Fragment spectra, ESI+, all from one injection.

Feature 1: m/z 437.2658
m/z 95.086, intensità 5.8 (C7H11+); m/z 97.103, intensità 6.2; m/z 98.983, intensità 14.9 (H4O4P+); m/z 111.120, intensità 8.4; m/z 121.099, intensità 5.2; m/z 135.113, intensità 18.0;
m/z 155.006, intensità 11.9; m/z 247.242, intensità 6.9 (C18H31+); m/z 265.253, intensità 6.2 (C18H33O+); m/z 339.290, intensità 100.0 (C21H39O3+ loss of H3PO4); m/z 340.295, intensità 31.5
Identity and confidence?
C21H41O7P, [M+H]+: LPA 18:1 or an isomer (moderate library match). Class: lysophosphatidic acid. Eluted at 7.5 min.

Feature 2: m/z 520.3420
m/z 86.097, intensità 4.4 (C5H12N+); m/z 104.107, intensità 20.2 (C5H14NO+); m/z 125.000, intensità 6.1 (C2H6O4P+); m/z 184.073, intensità 100.0 (C5H15NO4P+); m/z 185.074, intensità 5.2; m/z 337.274, intensità 3.9;
m/z 502.331, intensità 6.9 (C26H49NO6P+ loss of H2O); m/z 520.341, intensità 25.8 (C26H51NO7P+ (precursor))
Which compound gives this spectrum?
Fragments are those of a lysophosphatidylcholine. Mass fits LPC 18:2, C26H50NO7P, as [M+H]+. Eluted at 6.8 min.

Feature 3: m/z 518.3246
m/z 86.097, intensità 4.0; m/z 104.107, intensità 19.1 (C5H14NO+); m/z 124.999, intensità 6.3 (C2H6O4P+); m/z 184.073, intensità 100.0 (C5H15NO4P+); m/z 185.076, intensità 7.3; m/z 335.256, intensità 3.3;
m/z 500.310, intensità 3.5; m/z 518.324, intensità 18.2 (C26H49NO7P+ (precursor))
Best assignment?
LPC 18:3, C26H48NO7P, [M+H]+; lysophosphatidylcholine by its class-specific fragments. Eluted at 6.5 min.

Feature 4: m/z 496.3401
m/z 86.096, intensità 7.8 (C5H12N+); m/z 104.107, intensità 24.1 (C5H14NO+); m/z 105.105, intensità 3.7; m/z 124.999, intensità 5.4 (C2H6O4P+); m/z 184.072, intensità 100.0 (C5H15NO4P+); m/z 185.077, intensità 9.0;
m/z 218.990, intensità 3.1; m/z 257.013, intensità 3.3; m/z 258.110, intensità 3.5; m/z 313.274, intensità 6.4 (C19H37O3+); m/z 335.187, intensità 4.8; m/z 471.176, intensità 3.3;
m/z 478.332, intensità 5.5 (C24H49NO6P+ loss of H2O); m/z 496.342, intensità 22.4 (C24H51NO7P+ (precursor))
Annotation?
Level 3: LPC 16:0 | C24H50NO7P | [M+H]+. The spectrum gives chain length, not branching or attachment site. Eluted at 7.0 min.

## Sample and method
Source given for the study: food metagenome
Acquired on: maXis
Food category: food_source_plant
Material: Raspberries_red_raw
Setting: solid material, frozen
Method: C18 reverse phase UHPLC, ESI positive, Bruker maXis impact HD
Extract: ethanol-water (19:1)
Project: GFOP - Food - Beverage - Data set 1
Repository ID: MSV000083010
